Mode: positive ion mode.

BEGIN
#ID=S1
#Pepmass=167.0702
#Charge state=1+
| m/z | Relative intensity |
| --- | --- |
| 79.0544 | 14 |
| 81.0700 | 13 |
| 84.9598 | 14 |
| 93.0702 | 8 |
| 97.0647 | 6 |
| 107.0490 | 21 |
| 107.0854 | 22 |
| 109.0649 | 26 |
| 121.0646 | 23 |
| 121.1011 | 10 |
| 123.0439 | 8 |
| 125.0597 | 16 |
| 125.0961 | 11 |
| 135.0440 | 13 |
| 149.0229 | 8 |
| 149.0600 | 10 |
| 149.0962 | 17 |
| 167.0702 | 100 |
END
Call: Composition C9H11O3+; not identified further. RT 48 s.
Fragment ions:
79.0544: C6H7+
81.0700: C6H9+
93.0702: C7H9+
97.0647: C6H9O+
107.0490: C7H7O+
109.0649: C7H9O+
121.0646: C8H9O+
123.0439: C7H7O2+
125.0597: C7H9O2+
135.0440: C8H7O2+
149.0600: C9H9O2+
167.0702: precursor

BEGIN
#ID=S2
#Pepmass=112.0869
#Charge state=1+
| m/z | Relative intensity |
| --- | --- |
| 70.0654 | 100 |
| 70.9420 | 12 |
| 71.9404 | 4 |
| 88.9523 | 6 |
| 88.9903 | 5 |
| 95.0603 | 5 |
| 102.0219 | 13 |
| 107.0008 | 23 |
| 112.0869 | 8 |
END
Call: Composition C5H10N3+; not identified further. RT 22 s.
Fragment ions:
70.0654: C4H8N+
95.0603: C5H7N2+
112.0869: precursor
Chance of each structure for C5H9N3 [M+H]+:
2,5-dihydropyrrole-1-carboximidamide, N=C(N)N1CC=CC1 (0.47)
pyrrolidin-2-ylcyanamide, N#CNC1CCCN1 (0.17)
other (0.36)

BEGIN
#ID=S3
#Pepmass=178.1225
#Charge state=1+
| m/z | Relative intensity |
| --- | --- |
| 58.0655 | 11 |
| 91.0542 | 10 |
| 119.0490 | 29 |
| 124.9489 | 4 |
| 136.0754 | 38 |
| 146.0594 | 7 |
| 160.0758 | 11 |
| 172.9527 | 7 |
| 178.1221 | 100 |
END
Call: Composition C11H16NO+; not identified further. RT 40 s.
Fragment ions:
58.0655: C3H8N+
91.0542: C7H7+
119.0490: C8H7O+
136.0754: C8H10NO+
178.1221: precursor
Chance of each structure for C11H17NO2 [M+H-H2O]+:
Deterenol, CC(C)NCC(O)c1ccc(O)cc1 (0.16)
Metaterol, CC(C)NCC(O)c1cccc(O)c1 (0.07)
other (0.77)

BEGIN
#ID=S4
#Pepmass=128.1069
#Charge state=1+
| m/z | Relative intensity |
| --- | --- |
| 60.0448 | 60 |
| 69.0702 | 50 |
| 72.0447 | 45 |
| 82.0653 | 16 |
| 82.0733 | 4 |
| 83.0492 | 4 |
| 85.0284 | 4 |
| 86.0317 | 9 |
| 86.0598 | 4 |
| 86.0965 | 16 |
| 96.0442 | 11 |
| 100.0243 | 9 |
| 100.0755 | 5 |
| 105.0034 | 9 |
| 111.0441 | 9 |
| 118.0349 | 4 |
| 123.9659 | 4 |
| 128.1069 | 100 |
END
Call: Composition C7H14NO+; not identified further. RT 32 s.
Fragment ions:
60.0448: C2H6NO+
69.0702: C5H9+
72.0447: C3H6NO+
82.0653: C5H8N+
83.0492: C5H7O+
86.0598: C4H8NO+
86.0965: C5H12N+
100.0755: C5H10NO+
128.1069: precursor

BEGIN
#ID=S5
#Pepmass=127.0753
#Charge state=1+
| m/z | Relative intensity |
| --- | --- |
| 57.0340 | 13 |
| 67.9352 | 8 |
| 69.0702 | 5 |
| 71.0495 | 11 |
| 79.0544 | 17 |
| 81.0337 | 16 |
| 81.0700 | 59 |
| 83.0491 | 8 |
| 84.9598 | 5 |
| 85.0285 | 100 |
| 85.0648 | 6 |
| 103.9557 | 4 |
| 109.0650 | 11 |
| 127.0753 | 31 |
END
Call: C7H11O2+; most likely C7H10O2 as [M+H]+. No structure assigned. RT 34 s.
Fragment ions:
57.0340: C3H5O+
69.0702: C5H9+
71.0495: C4H7O+
79.0544: C6H7+
81.0337: C5H5O+
81.0700: C6H9+
83.0491: C5H7O+
85.0285: C4H5O2+
85.0648: C5H9O+
109.0650: C7H9O+
127.0753: precursor
Chance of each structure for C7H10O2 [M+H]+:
2-oxohept-3-enal, CCCC=CC(=O)C=O (0.08)
5-propylfuran-3-one, CCCC1=CC(=O)CO1 (0.06)
2-propylbut-2-enedial, CCCC(C=O)=CC=O (0.04)
4-oxohept-2-enal, CCCC(=O)C=CC=O (0.04)
other (0.78)

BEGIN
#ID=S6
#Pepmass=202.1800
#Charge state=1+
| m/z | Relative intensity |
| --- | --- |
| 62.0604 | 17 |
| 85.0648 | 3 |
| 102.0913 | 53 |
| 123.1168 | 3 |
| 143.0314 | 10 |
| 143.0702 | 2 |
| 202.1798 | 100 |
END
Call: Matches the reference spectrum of 4-Hydroxy-1-(2-hydroxyethyl)-2,2,6,6-tetramethylpiperidine. Formula C11H23NO2, ion [M+H]+, structure CC1(C)CC(O)CC(C)(C)N1CCO. RT 17 s.
Fragment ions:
62.0604: C2H8NO+
85.0648: C5H9O+
102.0913: C5H12NO+
123.1168: C9H15+
202.1798: precursor

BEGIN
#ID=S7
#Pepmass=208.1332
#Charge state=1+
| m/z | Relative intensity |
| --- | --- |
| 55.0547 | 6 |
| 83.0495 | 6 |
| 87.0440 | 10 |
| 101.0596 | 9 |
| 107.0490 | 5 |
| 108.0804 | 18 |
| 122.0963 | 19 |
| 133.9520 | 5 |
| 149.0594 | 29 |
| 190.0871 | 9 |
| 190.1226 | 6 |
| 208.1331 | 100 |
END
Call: Composition C12H18NO2+; not identified further. RT 35 s.
Fragment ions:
55.0547: C4H7+
83.0495: C5H7O+
87.0440: C4H7O2+
101.0596: C5H9O2+
107.0490: C7H7O+
108.0804: C7H10N+
122.0963: C8H12N+
149.0594: C9H9O2+
190.1226: C12H16NO+
208.1331: precursor

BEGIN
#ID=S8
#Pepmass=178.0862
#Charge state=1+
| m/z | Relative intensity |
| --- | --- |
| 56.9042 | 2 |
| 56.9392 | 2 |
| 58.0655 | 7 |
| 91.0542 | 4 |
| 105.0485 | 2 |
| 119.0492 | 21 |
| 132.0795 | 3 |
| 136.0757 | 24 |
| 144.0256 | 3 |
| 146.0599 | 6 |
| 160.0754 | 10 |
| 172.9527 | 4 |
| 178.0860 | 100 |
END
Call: Composition C10H12NO2+; not identified further. RT 37 s.
Fragment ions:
58.0655: C3H8N+
91.0542: C7H7+
119.0492: C8H7O+
136.0757: C8H10NO+
146.0599: C9H8NO+
160.0754: C10H10NO+
178.0860: precursor

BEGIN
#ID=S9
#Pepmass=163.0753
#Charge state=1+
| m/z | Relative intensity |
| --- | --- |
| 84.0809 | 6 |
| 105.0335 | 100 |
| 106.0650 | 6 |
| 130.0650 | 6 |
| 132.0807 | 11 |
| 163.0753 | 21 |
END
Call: Composition C10H11O2+; not identified further. RT 28 s.
Fragment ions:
105.0335: C7H5O+
163.0753: precursor

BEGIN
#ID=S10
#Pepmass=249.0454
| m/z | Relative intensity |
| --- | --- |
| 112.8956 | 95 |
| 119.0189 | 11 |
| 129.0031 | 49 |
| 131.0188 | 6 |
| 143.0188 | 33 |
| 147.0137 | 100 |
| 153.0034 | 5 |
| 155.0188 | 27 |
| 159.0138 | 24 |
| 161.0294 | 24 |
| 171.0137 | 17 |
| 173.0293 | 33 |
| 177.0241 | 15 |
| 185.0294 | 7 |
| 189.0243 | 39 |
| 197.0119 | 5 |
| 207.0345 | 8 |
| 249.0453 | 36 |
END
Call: Unknown. RT 17 s.

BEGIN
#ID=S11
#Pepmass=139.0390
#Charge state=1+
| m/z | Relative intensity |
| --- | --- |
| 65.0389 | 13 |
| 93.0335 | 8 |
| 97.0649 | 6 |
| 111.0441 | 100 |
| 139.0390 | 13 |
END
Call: C7H7O3+; most likely C7H6O3 as [M+H]+. No structure assigned. RT 61 s.
Fragment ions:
65.0389: C5H5+
93.0335: C6H5O+
111.0441: C6H7O2+
139.0390: precursor
Chance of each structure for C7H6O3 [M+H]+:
3,4-Dihydroxybenzaldehyde, O=Cc1ccc(O)c(O)c1 (0.18)
3,5-Dihydroxybenzaldehyde, O=Cc1cc(O)cc(O)c1 (0.07)
2,3-Dihydroxybenzaldehyde, O=Cc1cccc(O)c1O (0.05)
2,5-Dihydroxybenzaldehyde, O=Cc1cc(O)ccc1O (0.03)
other (0.67)

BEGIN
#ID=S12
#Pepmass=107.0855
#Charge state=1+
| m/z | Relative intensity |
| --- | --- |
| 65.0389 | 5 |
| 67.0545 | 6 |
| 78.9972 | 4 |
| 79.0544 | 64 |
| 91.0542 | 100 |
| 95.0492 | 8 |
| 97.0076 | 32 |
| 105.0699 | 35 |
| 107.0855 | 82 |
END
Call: Composition C8H11+; not identified further. RT 45 s.
Fragment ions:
65.0389: C5H5+
67.0545: C5H7+
79.0544: C6H7+
91.0542: C7H7+
107.0855: precursor

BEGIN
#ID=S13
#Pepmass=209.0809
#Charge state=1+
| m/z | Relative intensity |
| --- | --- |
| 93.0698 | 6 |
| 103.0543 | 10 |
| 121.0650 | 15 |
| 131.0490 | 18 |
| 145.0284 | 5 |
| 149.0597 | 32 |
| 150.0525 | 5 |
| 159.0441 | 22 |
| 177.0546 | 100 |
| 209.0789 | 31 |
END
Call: Composition C11H13O4+; not identified further. RT 27 s.
Fragment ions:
93.0698: C7H9+
103.0543: C8H7+
121.0650: C8H9O+
131.0490: C9H7O+
145.0284: C9H5O2+
149.0597: C9H9O2+
159.0441: C10H7O2+
177.0546: C10H9O3+
209.0789: precursor

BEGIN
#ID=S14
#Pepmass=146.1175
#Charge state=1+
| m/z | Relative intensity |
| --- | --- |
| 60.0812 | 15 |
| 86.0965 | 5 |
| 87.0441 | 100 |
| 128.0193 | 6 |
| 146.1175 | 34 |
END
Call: Composition C7H16NO2+; not identified further. RT 19 s.
Fragment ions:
60.0812: C3H10N+
86.0965: C5H12N+
87.0441: C4H7O2+
146.1175: precursor

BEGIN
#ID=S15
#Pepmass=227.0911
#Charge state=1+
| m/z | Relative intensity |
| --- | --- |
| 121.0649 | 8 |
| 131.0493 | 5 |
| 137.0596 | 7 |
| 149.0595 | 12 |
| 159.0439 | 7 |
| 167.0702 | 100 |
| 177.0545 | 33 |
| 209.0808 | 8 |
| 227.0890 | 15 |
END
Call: C11H15O5+; most likely C11H14O5 as [M+H]+. No structure assigned. RT 26 s.
Fragment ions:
121.0649: C8H9O+
131.0493: C9H7O+
137.0596: C8H9O2+
149.0595: C9H9O2+
159.0439: C10H7O2+
167.0702: C9H11O3+
177.0545: C10H9O3+
209.0808: C11H13O4+
227.0890: precursor

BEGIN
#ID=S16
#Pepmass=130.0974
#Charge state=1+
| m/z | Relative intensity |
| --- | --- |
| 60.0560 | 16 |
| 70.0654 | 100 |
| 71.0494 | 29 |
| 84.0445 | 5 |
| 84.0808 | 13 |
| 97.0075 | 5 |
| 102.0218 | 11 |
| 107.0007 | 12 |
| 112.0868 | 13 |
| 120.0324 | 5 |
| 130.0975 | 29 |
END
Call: Composition C5H12N3O+; not identified further. RT 20 s.
Fragment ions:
70.0654: C4H8N+
71.0494: C4H7O+
84.0445: C4H6NO+
112.0868: C5H10N3+
130.0975: precursor
Chance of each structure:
4-guanidinobutanal, N=C(N)NCCCC=O as [M+H]+ (0.15)
1-(diaminomethylidene)pyrrolidin-1-ium-2-ol, NC(N)=[N+]1CCCC1O as [M+H]+ (0.04)
other (0.81)

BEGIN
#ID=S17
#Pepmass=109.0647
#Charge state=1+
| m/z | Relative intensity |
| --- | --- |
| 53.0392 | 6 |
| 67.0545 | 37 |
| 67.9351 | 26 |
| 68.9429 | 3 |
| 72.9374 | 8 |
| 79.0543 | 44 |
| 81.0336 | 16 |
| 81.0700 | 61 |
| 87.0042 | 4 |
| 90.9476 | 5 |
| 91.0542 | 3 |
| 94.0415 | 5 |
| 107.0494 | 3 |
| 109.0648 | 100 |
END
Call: C7H9O+; most likely C7H8O as [M+H]+. No structure assigned. RT 40 s.
Fragment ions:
53.0392: C4H5+
67.0545: C5H7+
79.0543: C6H7+
81.0336: C5H5O+
81.0700: C6H9+
91.0542: C7H7+
109.0648: precursor
Chance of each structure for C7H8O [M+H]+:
Benzyl alcohol, OCc1ccccc1 (0.11)
other (0.89)

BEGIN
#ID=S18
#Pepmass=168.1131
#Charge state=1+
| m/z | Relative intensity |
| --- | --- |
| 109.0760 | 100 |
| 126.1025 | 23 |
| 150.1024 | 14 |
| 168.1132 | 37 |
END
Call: C8H14N3O+; most likely C8H13N3O as [M+H]+. No structure assigned. RT 20 s.
Fragment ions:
109.0760: C6H9N2+
126.1025: C6H12N3+
150.1024: C8H12N3+
168.1132: precursor
Chance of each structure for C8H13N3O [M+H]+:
N-[2-(1-methylimidazol-4-yl)ethyl]acetamide, CC(=O)NCCc1cn(C)cn1 (0.17)
CC(=O)N(C)CCc1c[nH]cn1 (in silico) (0.12)
N-[2-(2-methyl-1H-imidazol-5-yl)ethyl]acetamide, CC(=O)NCCc1cnc(C)[nH]1 (0.09)
other (0.62)

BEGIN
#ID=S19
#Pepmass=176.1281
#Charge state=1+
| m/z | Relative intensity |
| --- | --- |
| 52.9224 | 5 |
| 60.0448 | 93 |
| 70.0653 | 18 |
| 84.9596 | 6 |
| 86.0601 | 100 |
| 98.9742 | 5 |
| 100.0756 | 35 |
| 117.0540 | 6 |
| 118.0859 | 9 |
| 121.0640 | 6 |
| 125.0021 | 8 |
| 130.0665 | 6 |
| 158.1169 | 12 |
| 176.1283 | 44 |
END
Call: C8H18NO3+; most likely C8H17NO3 as [M+H]+. No structure assigned. RT 23 s.
Fragment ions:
60.0448: C2H6NO+
70.0653: C4H8N+
86.0601: C4H8NO+
100.0756: C5H10NO+
117.0540: C5H9O3+
118.0859: C5H12NO2+
158.1169: C8H16NO2+
176.1283: precursor

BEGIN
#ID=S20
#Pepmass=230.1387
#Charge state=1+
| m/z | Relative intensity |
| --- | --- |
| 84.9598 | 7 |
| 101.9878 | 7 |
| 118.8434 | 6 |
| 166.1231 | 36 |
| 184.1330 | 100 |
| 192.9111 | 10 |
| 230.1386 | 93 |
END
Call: C11H20NO4+; most likely C11H19NO4 as [M+H]+. No structure assigned. Class: Carboxylic acids and derivatives. RT 42 s.
Fragment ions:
166.1231: C10H16NO+
184.1330: C10H18NO2+
230.1386: precursor
Chance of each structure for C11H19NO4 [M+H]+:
1-(5-carboxypentyl)pyrrolidine-2-carboxylic acid, O=C(O)CCCCCN1CCCC1C(=O)O (0.24)
CC(C)CC(C(=O)O)N1CCCC1C(=O)O (0.13)
O=C(O)CCCC(NC1CCCC1)C(=O)O (0.05)
C=CCCCNC(CCCC(=O)O)C(=O)O (in silico) (0.03)
other (0.55)

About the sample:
Source given for the study: environmental samples
Instrument: Q Exactive
Sample: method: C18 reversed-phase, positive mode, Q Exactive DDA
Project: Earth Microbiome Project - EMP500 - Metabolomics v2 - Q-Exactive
